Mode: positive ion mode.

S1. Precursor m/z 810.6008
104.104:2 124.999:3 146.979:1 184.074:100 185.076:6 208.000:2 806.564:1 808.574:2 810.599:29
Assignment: Fragments are those of a phosphatidylcholine. Mass fits PC 38:4, C46H84NO8P, as [M+H]+. It comes off at 816 s.

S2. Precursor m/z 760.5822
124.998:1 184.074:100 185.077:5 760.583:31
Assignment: C42H83NO8P+; most likely C42H82NO8P as [M+H]+. No structure assigned. Class: Glycerophospholipids. (p = 0.96). It comes off at 819 s.

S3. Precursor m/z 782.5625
95.085:5[C7H11+] 137.131:4 146.981:11[C2H5NaO4P+] 184.072:100 185.074:8 239.237:3 467.250:3 577.516:5 578.524:4 599.499:5 723.484:3 734.562:3 780.544:12 782.563:45[C42H82NNaO8P+ (precursor)]
Assignment: Ion formula C42H82NNaO8P+; adduct and structure open. Class: Glycerophospholipids. This ion alone may not settle the call. (p = 0.95). It comes off at 819 s.

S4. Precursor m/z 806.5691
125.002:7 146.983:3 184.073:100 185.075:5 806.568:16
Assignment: C46H81NO8P+; most likely C46H80NO8P as [M+H]+. No structure assigned. Class: Glycerophospholipids. (p = 0.94). It comes off at 841 s.

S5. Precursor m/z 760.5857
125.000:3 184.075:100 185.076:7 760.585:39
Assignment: C42H83NO8P+; most likely C42H82NO8P as [M+H]+. No structure assigned. (p = 0.96). It comes off at 851 s.

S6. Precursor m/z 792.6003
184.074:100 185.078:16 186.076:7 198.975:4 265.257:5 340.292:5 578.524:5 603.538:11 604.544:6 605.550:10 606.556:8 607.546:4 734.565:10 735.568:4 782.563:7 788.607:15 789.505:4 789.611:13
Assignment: Unknown. It comes off at 853 s.

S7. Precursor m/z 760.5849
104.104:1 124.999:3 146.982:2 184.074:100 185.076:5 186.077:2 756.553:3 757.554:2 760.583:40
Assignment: C42H83NO8P+; most likely C42H82NO8P as [M+H]+. No structure assigned. Class: Glycerophospholipids. (p = 0.98). It comes off at 919 s.

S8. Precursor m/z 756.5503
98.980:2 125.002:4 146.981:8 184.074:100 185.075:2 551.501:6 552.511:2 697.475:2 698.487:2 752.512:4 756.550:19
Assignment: C42H79NO8P+; most likely C42H78NO8P as [M+H]+. No structure assigned. Class: Glycerophospholipids. (p = 0.96). It comes off at 921 s.

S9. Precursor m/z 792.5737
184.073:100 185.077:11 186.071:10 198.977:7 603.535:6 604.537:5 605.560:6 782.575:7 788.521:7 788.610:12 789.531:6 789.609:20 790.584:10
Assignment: Unknown. It comes off at 942 s.

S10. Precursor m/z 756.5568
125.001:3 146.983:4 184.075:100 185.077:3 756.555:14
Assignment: C42H79NO8P+; most likely C42H78NO8P as [M+H]+. No structure assigned. (p = 0.98). It comes off at 950 s.

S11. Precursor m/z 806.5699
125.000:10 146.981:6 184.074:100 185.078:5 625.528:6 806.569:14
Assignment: C46H81NO8P+; most likely C46H80NO8P as [M+H]+. No structure assigned. Class: Glycerophospholipids. (p = 0.94). It comes off at 952 s.

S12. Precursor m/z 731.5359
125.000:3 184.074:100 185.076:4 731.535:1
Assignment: Ion formula probably C39H76N2O8P+. It comes off at 956 s.

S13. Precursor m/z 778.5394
146.982:19 184.074:100 185.074:7 577.520:8[C37H69O4+] 778.533:6[C44H77NO8P+ (precursor)]
Assignment: C44H77NO8P+; most likely C44H76NO8P as [M+H]+. No structure assigned. (p = 0.94). It comes off at 961 s.

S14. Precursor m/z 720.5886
105.069:6[C8H9+] 125.002:8 184.073:100 185.076:10 279.274:5 330.278:4[C22H36NO+] 361.273:18[C23H37O3+] 364.260:26 484.282:6 576.503:7 583.507:20[C39H67O3+ (CH16NO4P lost)] 718.533:21 720.586:22[C40H83NO7P+ (precursor)]
Assignment: Lipid: PC O-32:0 (C40H82NO7P, [M+H]+). It comes off at 975 s.

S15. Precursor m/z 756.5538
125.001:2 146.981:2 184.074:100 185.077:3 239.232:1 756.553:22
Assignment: Fragments are those of a phosphatidylcholine. Mass fits PC 34:3, C42H78NO8P, as [M+H]+. It comes off at 983 s.

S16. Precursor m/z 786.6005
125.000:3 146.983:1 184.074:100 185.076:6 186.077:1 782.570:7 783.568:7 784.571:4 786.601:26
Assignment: phosphatidylcholine; PC 36:2; C44H84NO8P; [M+H]+. It comes off at 996 s.

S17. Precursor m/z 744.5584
125.000:7 164.005:5 184.073:100 185.078:6 551.487:5[C38H63O2+ (C3H16NO6P lost)] 602.528:4[C35H73NO4P+ (C6H6O4 lost)] 742.573:4 744.559:16[C41H79NO8P+ (precursor)]
Assignment: C41H79NO8P+; most likely C41H78NO8P as [M+H]+. No structure assigned. Class: Glycerophospholipids. (p = 0.97). It comes off at 998 s.

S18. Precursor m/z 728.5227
125.002:5 146.983:23 184.074:100 542.491:14 545.458:6 585.516:11 586.541:5 587.532:6 669.447:6[C35H67NaO8P+ (C3H9N lost)] 725.557:17 728.522:38[C38H76NNaO8P+ (precursor)]
Assignment: Ion formula C38H76NNaO8P+; adduct and structure open. Class: Glycerophospholipids. This ion alone may not settle the call. (p = 0.97). It comes off at 1024 s.

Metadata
Organism or sample type: Homo sapiens
Acquired on: maXis
This injection: clinical group: cystic fibrosis; extract: ethyl acetate:methanol:water 2:2:1; material: lung tissue
Data set: Cystic Fibrosis Human lung tissue
